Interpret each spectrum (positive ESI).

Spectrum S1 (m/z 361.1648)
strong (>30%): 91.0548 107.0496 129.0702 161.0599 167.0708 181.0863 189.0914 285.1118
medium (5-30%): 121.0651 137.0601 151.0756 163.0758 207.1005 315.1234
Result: Composition C20H25O6+; not identified further. Estimated probability 1.00. Energy setting: 27.5.
Assigned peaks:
315.1234 C18H19O5+ (C2H6O lost)
189.0914 C12H13O2+ (C8H12O4 lost)
181.0863 C10H13O3+ (C10H12O3 lost)
167.0708 C9H11O3+ (C11H14O3 lost)
163.0758 C10H11O2+ (C10H14O4 lost)
161.0599 C10H9O2+
151.0756 C9H11O2+
137.0601 C8H9O2+
129.0702 C10H9+
121.0651 C8H9O+
107.0496 C7H7O+
91.0548 C7H7+

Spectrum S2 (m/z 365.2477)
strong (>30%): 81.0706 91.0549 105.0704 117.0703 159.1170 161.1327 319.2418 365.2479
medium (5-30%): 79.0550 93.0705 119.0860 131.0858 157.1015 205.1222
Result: Composition C25H33O2+; not identified further. Estimated probability 0.98. Energy setting: 27.5.
Assigned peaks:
365.2479 C25H33O2+ (precursor)
205.1222 C13H17O2+ (C12H16 lost)
161.1327 C12H17+
159.1170 C12H15+
157.1015 C12H13+
131.0858 C10H11+
119.0860 C9H11+
117.0703 C9H9+
105.0704 C8H9+
93.0705 C7H9+
91.0549 C7H7+
81.0706 C6H9+
79.0550 C6H7+

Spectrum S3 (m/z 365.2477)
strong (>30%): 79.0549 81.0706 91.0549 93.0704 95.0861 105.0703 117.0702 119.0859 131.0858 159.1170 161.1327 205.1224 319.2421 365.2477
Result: Composition C25H33O2+; not identified further. Estimated probability 0.98. Energy setting: 27.5.
Assigned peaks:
365.2477 C25H33O2+ (precursor)
319.2421 C24H31+ (CH2O2 lost)
205.1224 C13H17O2+ (C12H16 lost)
161.1327 C12H17+
159.1170 C12H15+
131.0858 C10H11+
119.0859 C9H11+
117.0702 C9H9+
105.0703 C8H9+
95.0861 C7H11+
93.0704 C7H9+
91.0549 C7H7+
81.0706 C6H9+
79.0549 C6H7+

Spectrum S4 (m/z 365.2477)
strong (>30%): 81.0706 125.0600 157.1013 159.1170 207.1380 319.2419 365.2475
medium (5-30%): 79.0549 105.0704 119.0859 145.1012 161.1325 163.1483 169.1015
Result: Composition C25H33O2+; not identified further. Estimated probability 0.97. Energy setting: 27.5.
Assigned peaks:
365.2475 C25H33O2+ (precursor)
319.2419 C24H31+ (CH2O2 lost)
207.1380 C13H19O2+ (C12H14 lost)
169.1015 C13H13+ (C12H20O2 lost)
163.1483 C12H19+
161.1325 C12H17+
159.1170 C12H15+
157.1013 C12H13+
145.1012 C11H13+
125.0600 C7H9O2+
119.0859 C9H11+
105.0704 C8H9+
81.0706 C6H9+
79.0549 C6H7+

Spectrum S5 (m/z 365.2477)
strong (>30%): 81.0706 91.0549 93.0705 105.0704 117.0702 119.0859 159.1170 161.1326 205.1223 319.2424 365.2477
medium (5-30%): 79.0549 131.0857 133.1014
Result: Composition C25H33O2+; not identified further. Estimated probability 0.98. Energy setting: 27.5.
Assigned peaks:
365.2477 C25H33O2+ (precursor)
319.2424 C24H31+ (CH2O2 lost)
205.1223 C13H17O2+ (C12H16 lost)
161.1326 C12H17+
159.1170 C12H15+
133.1014 C10H13+
131.0857 C10H11+
119.0859 C9H11+
117.0702 C9H9+
105.0704 C8H9+
93.0705 C7H9+
91.0549 C7H7+
81.0706 C6H9+
79.0549 C6H7+

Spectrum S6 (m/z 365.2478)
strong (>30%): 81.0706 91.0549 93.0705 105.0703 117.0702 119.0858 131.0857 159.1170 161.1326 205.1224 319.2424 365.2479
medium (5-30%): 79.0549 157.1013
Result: Composition C25H33O2+; not identified further. Estimated probability 0.98. Energy setting: 27.5.
Assigned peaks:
365.2479 C25H33O2+ (precursor)
319.2424 C24H31+ (CH2O2 lost)
205.1224 C13H17O2+ (C12H16 lost)
161.1326 C12H17+
159.1170 C12H15+
157.1013 C12H13+
131.0857 C10H11+
119.0858 C9H11+
117.0702 C9H9+
105.0703 C8H9+
93.0705 C7H9+
91.0549 C7H7+
81.0706 C6H9+
79.0549 C6H7+

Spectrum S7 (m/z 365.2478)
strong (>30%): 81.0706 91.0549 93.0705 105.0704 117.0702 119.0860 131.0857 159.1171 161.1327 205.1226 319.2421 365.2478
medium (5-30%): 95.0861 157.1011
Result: Composition C25H33O2+; not identified further. Estimated probability 0.98. Energy setting: 27.5.
Assigned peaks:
365.2478 C25H33O2+ (precursor)
319.2421 C24H31+ (CH2O2 lost)
205.1226 C13H17O2+ (C12H16 lost)
161.1327 C12H17+
159.1171 C12H15+
157.1011 C12H13+
131.0857 C10H11+
119.0860 C9H11+
117.0702 C9H9+
105.0704 C8H9+
95.0861 C7H11+
93.0705 C7H9+
91.0549 C7H7+
81.0706 C6H9+

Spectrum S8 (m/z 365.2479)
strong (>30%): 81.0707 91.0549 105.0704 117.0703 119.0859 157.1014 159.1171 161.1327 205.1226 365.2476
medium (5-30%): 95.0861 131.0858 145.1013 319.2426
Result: Composition C25H33O2+; not identified further. Estimated probability 0.98. Energy setting: 27.5.
Assigned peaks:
365.2476 C25H33O2+ (precursor)
319.2426 C24H31+ (CH2O2 lost)
205.1226 C13H17O2+ (C12H16 lost)
161.1327 C12H17+
159.1171 C12H15+
157.1014 C12H13+
145.1013 C11H13+
131.0858 C10H11+
119.0859 C9H11+
117.0703 C9H9+
105.0704 C8H9+
95.0861 C7H11+
91.0549 C7H7+
81.0707 C6H9+

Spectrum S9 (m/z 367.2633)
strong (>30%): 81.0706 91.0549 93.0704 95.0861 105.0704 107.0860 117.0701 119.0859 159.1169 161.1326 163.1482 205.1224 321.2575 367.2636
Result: Composition C25H35O2+; not identified further. Likely class: Prenol lipids. Estimated probability 1.00. Energy setting: 27.5.
Assigned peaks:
367.2636 C25H35O2+ (precursor)
321.2575 C24H33+ (CH2O2 lost)
205.1224 C13H17O2+ (C12H18 lost)
163.1482 C12H19+
161.1326 C12H17+
159.1169 C12H15+
119.0859 C9H11+
117.0701 C9H9+
107.0860 C8H11+
105.0704 C8H9+
95.0861 C7H11+
93.0704 C7H9+
91.0549 C7H7+
81.0706 C6H9+

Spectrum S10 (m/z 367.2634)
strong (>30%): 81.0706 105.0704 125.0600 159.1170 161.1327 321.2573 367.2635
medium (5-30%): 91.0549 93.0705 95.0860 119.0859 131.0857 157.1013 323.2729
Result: Composition C25H35O2+; not identified further. Likely class: Prenol lipids. Estimated probability 1.00. Energy setting: 27.5.
Assigned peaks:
367.2635 C25H35O2+ (precursor)
161.1327 C12H17+
159.1170 C12H15+
157.1013 C12H13+
131.0857 C10H11+
125.0600 C7H9O2+
119.0859 C9H11+
105.0704 C8H9+
95.0860 C7H11+
93.0705 C7H9+
91.0549 C7H7+
81.0706 C6H9+

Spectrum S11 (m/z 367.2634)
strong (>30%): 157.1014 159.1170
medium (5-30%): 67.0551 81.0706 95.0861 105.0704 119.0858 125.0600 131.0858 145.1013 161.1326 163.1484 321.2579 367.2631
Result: Composition C25H35O2+; not identified further. Likely class: Prenol lipids. Estimated probability 1.00. Energy setting: 27.5.
Assigned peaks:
367.2631 C25H35O2+ (precursor)
321.2579 C24H33+ (CH2O2 lost)
163.1484 C12H19+
161.1326 C12H17+
159.1170 C12H15+
157.1014 C12H13+
145.1013 C11H13+
131.0858 C10H11+
125.0600 C7H9O2+
119.0858 C9H11+
105.0704 C8H9+
95.0861 C7H11+
81.0706 C6H9+
67.0551 C5H7+

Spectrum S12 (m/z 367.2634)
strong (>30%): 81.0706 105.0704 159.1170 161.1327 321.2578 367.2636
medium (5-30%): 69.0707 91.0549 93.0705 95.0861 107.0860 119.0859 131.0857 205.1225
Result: Composition C25H35O2+; not identified further. Likely class: Prenol lipids. Estimated probability 1.00. Energy setting: 27.5.
Assigned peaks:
367.2636 C25H35O2+ (precursor)
321.2578 C24H33+ (CH2O2 lost)
205.1225 C13H17O2+ (C12H18 lost)
161.1327 C12H17+
159.1170 C12H15+
131.0857 C10H11+
119.0859 C9H11+
107.0860 C8H11+
105.0704 C8H9+
95.0861 C7H11+
93.0705 C7H9+
91.0549 C7H7+
81.0706 C6H9+
69.0707 C5H9+

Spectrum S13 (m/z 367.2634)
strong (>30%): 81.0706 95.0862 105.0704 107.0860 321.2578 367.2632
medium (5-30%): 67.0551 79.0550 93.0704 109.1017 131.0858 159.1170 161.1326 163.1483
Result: Composition C25H35O2+; not identified further. Likely class: Prenol lipids. Estimated probability 1.00. Energy setting: 27.5.
Assigned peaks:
367.2632 C25H35O2+ (precursor)
321.2578 C24H33+ (CH2O2 lost)
163.1483 C12H19+
161.1326 C12H17+
159.1170 C12H15+
131.0858 C10H11+
109.1017 C8H13+
107.0860 C8H11+
105.0704 C8H9+
95.0862 C7H11+
93.0704 C7H9+
81.0706 C6H9+
79.0550 C6H7+
67.0551 C5H7+

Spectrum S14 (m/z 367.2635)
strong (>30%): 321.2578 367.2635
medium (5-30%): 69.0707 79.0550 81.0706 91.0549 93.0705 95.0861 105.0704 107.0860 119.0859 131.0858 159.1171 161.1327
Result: Composition C25H35O2+; not identified further. Likely class: Prenol lipids. Estimated probability 1.00. Energy setting: 27.5.
Assigned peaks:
367.2635 C25H35O2+ (precursor)
321.2578 C24H33+ (CH2O2 lost)
161.1327 C12H17+
159.1171 C12H15+
131.0858 C10H11+
119.0859 C9H11+
107.0860 C8H11+
105.0704 C8H9+
95.0861 C7H11+
93.0705 C7H9+
91.0549 C7H7+
81.0706 C6H9+
79.0550 C6H7+
69.0707 C5H9+

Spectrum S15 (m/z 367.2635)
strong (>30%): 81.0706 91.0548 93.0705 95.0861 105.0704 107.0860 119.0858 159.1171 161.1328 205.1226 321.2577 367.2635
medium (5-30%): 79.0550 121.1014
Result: Composition C25H35O2+; not identified further. Likely class: Prenol lipids. Estimated probability 1.00. Energy setting: 27.5.
Assigned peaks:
367.2635 C25H35O2+ (precursor)
321.2577 C24H33+ (CH2O2 lost)
205.1226 C13H17O2+ (C12H18 lost)
161.1328 C12H17+
159.1171 C12H15+
121.1014 C9H13+
119.0858 C9H11+
107.0860 C8H11+
105.0704 C8H9+
95.0861 C7H11+
93.0705 C7H9+
91.0548 C7H7+
81.0706 C6H9+
79.0550 C6H7+

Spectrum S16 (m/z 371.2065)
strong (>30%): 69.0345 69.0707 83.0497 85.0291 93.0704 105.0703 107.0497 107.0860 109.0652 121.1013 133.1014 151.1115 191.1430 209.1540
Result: Likely formula C19H30O7 ([M+H]+, ion C19H31O7+). Estimated probability 0.92. Energy setting: 27.5.
Assigned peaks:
209.1540 C13H21O2+ (C6H10O5 lost)
191.1430 C13H19O+ (C6H12O6 lost)
151.1115 C10H15O+
133.1014 C10H13+
121.1013 C9H13+
109.0652 C7H9O+
107.0860 C8H11+
107.0497 C7H7O+
105.0703 C8H9+
93.0704 C7H9+
85.0291 C4H5O2+
83.0497 C5H7O+
69.0707 C5H9+
69.0345 C4H5O+

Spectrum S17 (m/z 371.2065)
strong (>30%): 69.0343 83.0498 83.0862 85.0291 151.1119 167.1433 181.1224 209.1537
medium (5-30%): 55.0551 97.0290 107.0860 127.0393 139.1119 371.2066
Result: Composition C19H31O7+; not identified further. Estimated probability 0.99. Energy setting: 27.5.
Assigned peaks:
371.2066 C19H31O7+ (precursor)
209.1537 C13H21O2+ (C6H10O5 lost)
181.1224 C11H17O2+ (C8H14O5 lost)
167.1433 C11H19O+
151.1119 C10H15O+
139.1119 C9H15O+
127.0393 C6H7O3+
107.0860 C8H11+
97.0290 C5H5O2+
85.0291 C4H5O2+
83.0862 C6H11+
83.0498 C5H7O+
69.0343 C4H5O+
55.0551 C4H7+

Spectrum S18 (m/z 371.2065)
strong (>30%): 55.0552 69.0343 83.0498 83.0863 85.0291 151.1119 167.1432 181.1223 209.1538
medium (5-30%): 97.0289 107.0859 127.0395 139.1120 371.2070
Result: Composition C19H31O7+; not identified further. Estimated probability 0.99. Energy setting: 27.5.
Assigned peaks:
371.2070 C19H31O7+ (precursor)
209.1538 C13H21O2+ (C6H10O5 lost)
181.1223 C11H17O2+ (C8H14O5 lost)
167.1432 C11H19O+
151.1119 C10H15O+
139.1120 C9H15O+
127.0395 C6H7O3+
107.0859 C8H11+
97.0289 C5H5O2+
85.0291 C4H5O2+
83.0863 C6H11+
83.0498 C5H7O+
69.0343 C4H5O+
55.0552 C4H7+

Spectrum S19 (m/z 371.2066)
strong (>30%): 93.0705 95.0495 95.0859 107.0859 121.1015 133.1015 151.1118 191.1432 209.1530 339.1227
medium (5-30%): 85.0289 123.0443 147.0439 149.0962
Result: Composition C19H31O7+; not identified further. Estimated probability 1.00. Energy setting: 27.5.
Assigned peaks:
191.1432 C13H19O+ (C6H12O6 lost)
151.1118 C10H15O+
149.0962 C10H13O+
147.0439 C9H7O2+
133.1015 C10H13+
123.0443 C7H7O2+
121.1015 C9H13+
107.0859 C8H11+
95.0859 C7H11+
95.0495 C6H7O+
93.0705 C7H9+
85.0289 C4H5O2+

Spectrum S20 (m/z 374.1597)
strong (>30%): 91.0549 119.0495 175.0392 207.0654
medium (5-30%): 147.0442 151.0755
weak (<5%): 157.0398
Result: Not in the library, but it fragments like n-feruloyl-3-methoxytyramine (COc1cc(C=CC(O)=NCCc2ccc(O)c(OC)c2)ccc1O) offset by +30.0106 = +CH2O. That gives C20H23NO6 ([M+H]+). Treat the relationship as a lead only. Energy setting: 27.5.
Assigned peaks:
207.0654 C11H11O4+ (C9H13NO2 lost)
175.0392 C10H7O3+ (C10H17NO3 lost)
151.0755 C9H11O2+
147.0442 C9H7O2+
119.0495 C8H7O+

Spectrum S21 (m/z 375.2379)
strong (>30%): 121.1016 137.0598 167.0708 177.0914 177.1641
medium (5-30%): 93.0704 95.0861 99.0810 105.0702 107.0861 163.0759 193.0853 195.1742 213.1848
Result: Likely formula C19H34O7 ([M+H]+, ion C19H35O7+). Estimated probability 0.95. Energy setting: 27.5.
Assigned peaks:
213.1848 C13H25O2+ (C6H10O5 lost)
195.1742 C13H23O+ (C6H12O6 lost)
177.1641 C13H21+ (C6H14O7 lost)
177.0914 C11H13O2+ (C8H22O5 lost)
167.0708 C9H11O3+
163.0759 C10H11O2+
137.0598 C8H9O2+
121.1016 C9H13+
107.0861 C8H11+
105.0702 C8H9+
99.0810 C6H11O+
95.0861 C7H11+
93.0704 C7H9+

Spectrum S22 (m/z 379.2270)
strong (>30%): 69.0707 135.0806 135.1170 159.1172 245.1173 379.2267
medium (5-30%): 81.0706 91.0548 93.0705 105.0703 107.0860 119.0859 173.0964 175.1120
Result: Composition C25H31O3+; not identified further. Estimated probability 0.97. Energy setting: 27.5.
Assigned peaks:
379.2267 C25H31O3+ (precursor)
245.1173 C15H17O3+ (C10H14 lost)
175.1120 C12H15O+
173.0964 C12H13O+
159.1172 C12H15+
135.1170 C10H15+
135.0806 C9H11O+
119.0859 C9H11+
107.0860 C8H11+
105.0703 C8H9+
93.0705 C7H9+
91.0548 C7H7+
81.0706 C6H9+
69.0707 C5H9+

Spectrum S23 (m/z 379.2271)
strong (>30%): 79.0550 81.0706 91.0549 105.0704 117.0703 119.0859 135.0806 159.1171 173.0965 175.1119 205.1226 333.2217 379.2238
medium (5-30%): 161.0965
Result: Ion formula probably C25H31O3+. Estimated probability 0.60. Energy setting: 27.5.
Assigned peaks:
379.2238 C25H31O3+ (precursor)
333.2217 C24H29O+ (CH2O2 lost)
205.1226 C13H17O2+ (C12H14O lost)
175.1119 C12H15O+
173.0965 C12H13O+
161.0965 C11H13O+
159.1171 C12H15+
135.0806 C9H11O+
119.0859 C9H11+
117.0703 C9H9+
105.0704 C8H9+
91.0549 C7H7+
81.0706 C6H9+
79.0550 C6H7+

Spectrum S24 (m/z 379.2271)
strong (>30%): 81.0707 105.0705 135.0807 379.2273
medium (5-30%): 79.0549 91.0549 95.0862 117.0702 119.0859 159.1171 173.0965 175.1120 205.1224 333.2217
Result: Composition C25H31O3+; not identified further. Estimated probability 0.97. Energy setting: 27.5.
Assigned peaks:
379.2273 C25H31O3+ (precursor)
333.2217 C24H29O+ (CH2O2 lost)
205.1224 C13H17O2+ (C12H14O lost)
175.1120 C12H15O+
173.0965 C12H13O+
159.1171 C12H15+
135.0807 C9H11O+
119.0859 C9H11+
117.0702 C9H9+
105.0705 C8H9+
95.0862 C7H11+
91.0549 C7H7+
81.0707 C6H9+
79.0549 C6H7+

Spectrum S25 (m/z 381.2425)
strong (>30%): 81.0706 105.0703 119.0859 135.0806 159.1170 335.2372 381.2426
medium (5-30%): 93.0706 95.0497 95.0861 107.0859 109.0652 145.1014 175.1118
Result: Composition C25H33O3+; not identified further. Estimated probability 0.99. Energy setting: 27.5.
Assigned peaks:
381.2426 C25H33O3+ (precursor)
335.2372 C24H31O+ (CH2O2 lost)
175.1118 C12H15O+
159.1170 C12H15+
145.1014 C11H13+
135.0806 C9H11O+
119.0859 C9H11+
109.0652 C7H9O+
107.0859 C8H11+
105.0703 C8H9+
95.0861 C7H11+
95.0497 C6H7O+
93.0706 C7H9+
81.0706 C6H9+

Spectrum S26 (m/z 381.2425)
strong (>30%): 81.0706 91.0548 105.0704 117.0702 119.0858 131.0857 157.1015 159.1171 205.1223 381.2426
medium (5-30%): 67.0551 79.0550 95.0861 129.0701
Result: Composition C25H33O3+; not identified further. Estimated probability 0.99. Energy setting: 27.5.
Assigned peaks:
381.2426 C25H33O3+ (precursor)
205.1223 C13H17O2+ (C12H16O lost)
159.1171 C12H15+
157.1015 C12H13+
131.0857 C10H11+
129.0701 C10H9+
119.0858 C9H11+
117.0702 C9H9+
105.0704 C8H9+
95.0861 C7H11+
91.0548 C7H7+
81.0706 C6H9+
79.0550 C6H7+
67.0551 C5H7+

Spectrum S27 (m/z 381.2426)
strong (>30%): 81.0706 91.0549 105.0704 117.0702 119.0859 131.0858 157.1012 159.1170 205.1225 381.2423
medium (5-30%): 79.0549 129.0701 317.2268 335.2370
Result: Composition C25H33O3+; not identified further. Estimated probability 0.99. Energy setting: 27.5.
Assigned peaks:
381.2423 C25H33O3+ (precursor)
335.2370 C24H31O+ (CH2O2 lost)
317.2268 C24H29+ (CH2O2 + H2O lost)
205.1225 C13H17O2+ (C12H16O lost)
159.1170 C12H15+
157.1012 C12H13+
131.0858 C10H11+
129.0701 C10H9+
119.0859 C9H11+
117.0702 C9H9+
105.0704 C8H9+
91.0549 C7H7+
81.0706 C6H9+
79.0549 C6H7+

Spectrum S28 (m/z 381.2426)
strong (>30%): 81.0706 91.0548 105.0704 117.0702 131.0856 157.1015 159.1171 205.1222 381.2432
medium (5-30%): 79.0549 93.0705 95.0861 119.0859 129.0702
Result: Composition C25H33O3+; not identified further. Estimated probability 0.99. Energy setting: 27.5.
Assigned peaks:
381.2432 C25H33O3+ (precursor)
205.1222 C13H17O2+ (C12H16O lost)
159.1171 C12H15+
157.1015 C12H13+
131.0856 C10H11+
129.0702 C10H9+
119.0859 C9H11+
117.0702 C9H9+
105.0704 C8H9+
95.0861 C7H11+
93.0705 C7H9+
91.0548 C7H7+
81.0706 C6H9+
79.0549 C6H7+

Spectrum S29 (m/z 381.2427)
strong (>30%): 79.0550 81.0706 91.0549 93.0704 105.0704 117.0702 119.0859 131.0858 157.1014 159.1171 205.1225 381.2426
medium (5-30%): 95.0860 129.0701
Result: Composition C25H33O3+; not identified further. Estimated probability 0.99. Energy setting: 27.5.
Assigned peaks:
381.2426 C25H33O3+ (precursor)
205.1225 C13H17O2+ (C12H16O lost)
159.1171 C12H15+
157.1014 C12H13+
131.0858 C10H11+
129.0701 C10H9+
119.0859 C9H11+
117.0702 C9H9+
105.0704 C8H9+
95.0860 C7H11+
93.0704 C7H9+
91.0549 C7H7+
81.0706 C6H9+
79.0550 C6H7+

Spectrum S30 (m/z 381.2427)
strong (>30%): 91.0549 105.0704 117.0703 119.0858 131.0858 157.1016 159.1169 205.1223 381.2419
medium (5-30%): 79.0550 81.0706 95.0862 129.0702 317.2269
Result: Composition C25H33O3+; not identified further. Estimated probability 0.99. Energy setting: 27.5.
Assigned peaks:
381.2419 C25H33O3+ (precursor)
317.2269 C24H29+ (CH2O2 + H2O lost)
205.1223 C13H17O2+ (C12H16O lost)
159.1169 C12H15+
157.1016 C12H13+
131.0858 C10H11+
129.0702 C10H9+
119.0858 C9H11+
117.0703 C9H9+
105.0704 C8H9+
95.0862 C7H11+
91.0549 C7H7+
81.0706 C6H9+
79.0550 C6H7+

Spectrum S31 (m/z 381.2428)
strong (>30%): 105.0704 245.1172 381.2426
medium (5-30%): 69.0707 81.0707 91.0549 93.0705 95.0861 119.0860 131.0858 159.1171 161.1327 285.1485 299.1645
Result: Composition C25H33O3+; not identified further. Estimated probability 1.00. Energy setting: 27.5.
Assigned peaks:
381.2426 C25H33O3+ (precursor)
299.1645 C19H23O3+ (C6H10 lost)
285.1485 C18H21O3+ (C7H12 lost)
245.1172 C15H17O3+ (C10H16 lost)
161.1327 C12H17+
159.1171 C12H15+
131.0858 C10H11+
119.0860 C9H11+
105.0704 C8H9+
95.0861 C7H11+
93.0705 C7H9+
91.0549 C7H7+
81.0707 C6H9+
69.0707 C5H9+

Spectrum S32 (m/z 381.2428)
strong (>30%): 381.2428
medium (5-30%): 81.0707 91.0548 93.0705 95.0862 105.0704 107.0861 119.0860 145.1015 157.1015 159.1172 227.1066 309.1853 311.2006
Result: Composition C25H33O3+; not identified further. Estimated probability 0.99. Energy setting: 27.5.
Assigned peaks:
381.2428 C25H33O3+ (precursor)
311.2006 C21H27O2+ (C4H6O lost)
309.1853 C21H25O2+ (C4H8O lost)
227.1066 C15H15O2+ (C10H18O lost)
159.1172 C12H15+
157.1015 C12H13+
145.1015 C11H13+
119.0860 C9H11+
107.0861 C8H11+
105.0704 C8H9+
95.0862 C7H11+
93.0705 C7H9+
91.0548 C7H7+
81.0707 C6H9+

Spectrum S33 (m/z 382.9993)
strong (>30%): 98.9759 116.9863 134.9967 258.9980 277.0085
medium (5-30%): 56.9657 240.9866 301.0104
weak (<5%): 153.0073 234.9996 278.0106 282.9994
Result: Not annotated. Energy setting: 27.5.

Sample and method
Organism listed for the study: Laurus nobilis
Mass spectrometer: Q Exactive
Data set: Reference metabolome of Laurus nobilis, several tissues, redundant spectra removed
